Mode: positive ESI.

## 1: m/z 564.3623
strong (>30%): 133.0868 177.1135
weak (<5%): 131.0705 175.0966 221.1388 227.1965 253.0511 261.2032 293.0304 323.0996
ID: dodecaethylene glycol, OCCOCCOCCOCCOCCOCCOCCOCCOCCOCCOCCOCCO; C24H50O13, [M+NH4]+. No standard was run. Class: Organooxygen compounds. It comes off at 2.3 min.
Ranked candidates for C24H50O13 [M+NH4]+: dodecaethylene glycol, OCCOCCOCCOCCOCCOCCOCCOCCOCCOCCOCCOCCO 90% | something else 10%

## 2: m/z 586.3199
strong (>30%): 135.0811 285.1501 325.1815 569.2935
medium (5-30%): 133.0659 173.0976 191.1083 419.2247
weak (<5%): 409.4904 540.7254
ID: Ion formula C36H44NO6+; adduct and structure open. It comes off at 5.4 min.

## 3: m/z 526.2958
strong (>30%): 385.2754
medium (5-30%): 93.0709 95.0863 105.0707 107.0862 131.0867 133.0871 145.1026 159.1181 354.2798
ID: Fragments: 385.2754 C25H37O3+, 105.0707 C8H9+. Fragments are those of a lysophosphatidylethanolamine. Mass fits LPE 22:6, C27H44NO7P, as [M+H]+. It comes off at 6.9 min.

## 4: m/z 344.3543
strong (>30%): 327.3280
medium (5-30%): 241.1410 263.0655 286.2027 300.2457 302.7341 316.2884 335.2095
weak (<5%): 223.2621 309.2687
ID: Ion formula C21H46NO2+; adduct and structure open. It comes off at 11.3 min.
Ranked candidates for C21H42O2 [M+NH4]+: Heneicosanoic acid, CCCCCCCCCCCCCCCCCCCCC(=O)O 39% | Ethyl nonadecanoate, CCCCCCCCCCCCCCCCCCC(=O)OCC 9% | 4-ethyl-4-methyl-2-pentadecyl-1,3-dioxolane, CCCCCCCCCCCCCCCC1OCC(C)(CC)O1 4% | something else 48%

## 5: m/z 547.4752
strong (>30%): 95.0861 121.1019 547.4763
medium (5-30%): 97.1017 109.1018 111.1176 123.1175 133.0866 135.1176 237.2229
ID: Ion formula C35H63O4+; adduct and structure open. It comes off at 13.1 min.

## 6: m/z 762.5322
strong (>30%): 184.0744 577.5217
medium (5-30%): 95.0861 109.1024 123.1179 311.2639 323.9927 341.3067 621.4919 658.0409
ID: C40H77NO10P+; most likely C40H76NO10P as [M+H]+. No structure assigned. It comes off at 17.8 min.

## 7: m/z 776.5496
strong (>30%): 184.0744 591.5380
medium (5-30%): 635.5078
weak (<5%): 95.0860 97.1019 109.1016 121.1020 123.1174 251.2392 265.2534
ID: phosphatidylserine; PS 35:1; C41H78NO10P; [M+H]+. It comes off at 18.2 min.

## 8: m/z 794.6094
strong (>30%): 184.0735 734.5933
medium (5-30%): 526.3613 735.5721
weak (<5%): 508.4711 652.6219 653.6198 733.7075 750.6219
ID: Fragment formulas: 735.5721 C44H80O6P+, 184.0735 C5H15NO4P+. [M+H]+ of PC O-38:5, C46H84NO7P (rule-based lipid annotation). It comes off at 21.7 min.

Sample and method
Sample origin: Homo sapiens
Mass spectrometer: LTQ Orbitrap Velos
Preparation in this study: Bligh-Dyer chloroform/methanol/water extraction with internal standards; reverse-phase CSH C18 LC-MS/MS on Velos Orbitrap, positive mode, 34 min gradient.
Time: 48 h
Strain: HEK293T
Treatment: viral protein E plasmid
Material: cells
Dataset: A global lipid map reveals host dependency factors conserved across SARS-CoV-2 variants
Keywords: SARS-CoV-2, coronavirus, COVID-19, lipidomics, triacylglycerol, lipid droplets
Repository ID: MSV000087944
